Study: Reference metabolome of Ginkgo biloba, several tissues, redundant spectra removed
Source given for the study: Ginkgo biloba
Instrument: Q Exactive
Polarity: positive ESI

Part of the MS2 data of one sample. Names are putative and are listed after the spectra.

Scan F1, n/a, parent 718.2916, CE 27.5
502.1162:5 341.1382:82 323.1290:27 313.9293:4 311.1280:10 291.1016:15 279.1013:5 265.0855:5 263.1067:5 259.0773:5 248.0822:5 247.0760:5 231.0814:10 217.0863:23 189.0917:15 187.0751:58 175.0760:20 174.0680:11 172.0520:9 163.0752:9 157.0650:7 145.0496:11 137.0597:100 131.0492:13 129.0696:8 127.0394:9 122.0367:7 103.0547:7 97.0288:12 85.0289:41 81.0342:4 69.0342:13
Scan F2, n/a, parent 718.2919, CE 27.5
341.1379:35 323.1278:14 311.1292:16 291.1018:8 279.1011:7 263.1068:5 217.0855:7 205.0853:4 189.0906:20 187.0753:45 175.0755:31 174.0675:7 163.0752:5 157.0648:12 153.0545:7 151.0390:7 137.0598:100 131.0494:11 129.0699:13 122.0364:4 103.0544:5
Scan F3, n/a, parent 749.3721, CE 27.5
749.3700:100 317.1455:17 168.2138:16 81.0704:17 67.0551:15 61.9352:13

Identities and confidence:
F1 (718.2916): Ion C32H48NO17+, likely [M+NH4]+ of C32H44O17; structure open. Likely class: Lignan glycosides.
Annotated peaks: 69.0342: C4H5O+ | 81.0342: C5H5O+ | 85.0289: C4H5O2+ | 97.0288: C5H5O2+ | 103.0547: C8H7+ | 127.0394: C6H7O3+ | 129.0696: C10H9+ | 131.0492: C9H7O+ | 137.0597: C8H9O2+ | 145.0496: C6H9O4+ | 157.0650: C11H9O+ | 163.0752: C10H11O2+ | 174.0680: C11H10O2+• | 175.0760: C11H11O2+ | 187.0751: C12H11O2+ | 189.0917: C12H13O2+ | 217.0863: C13H13O3+ | 231.0814: C17H11O+ | 247.0760: C17H11O2+ | 263.1067: C18H15O2+ | 265.0855: C17H13O3+ | 279.1013: C18H15O3+ | 291.1016: C19H15O3+ | 311.1280: C19H19O4+ | 323.1290: C20H19O4+ | 341.1382: C20H21O5+
F2 (718.2919): Ion C32H48NO17+, likely [M+NH4]+ of C32H44O17; structure open. Likely class: Lignan glycosides.
Annotated peaks: 103.0544: C8H7+ | 129.0699: C10H9+ | 131.0494: C9H7O+ | 137.0598: C8H9O2+ | 151.0390: C8H7O3+ | 153.0545: C8H9O3+ | 157.0648: C11H9O+ | 163.0752: C10H11O2+ | 175.0755: C11H11O2+ | 187.0753: C12H11O2+ | 189.0906: C12H13O2+ | 205.0853: C12H13O3+ | 217.0855: C13H13O3+ | 263.1068: C18H15O2+ | 279.1011: C18H15O3+ | 291.1018: C19H15O3+ | 311.1292: C19H19O4+ | 323.1278: C20H19O4+ | 341.1379: C20H21O5+
F3 (749.3721): No annotation.
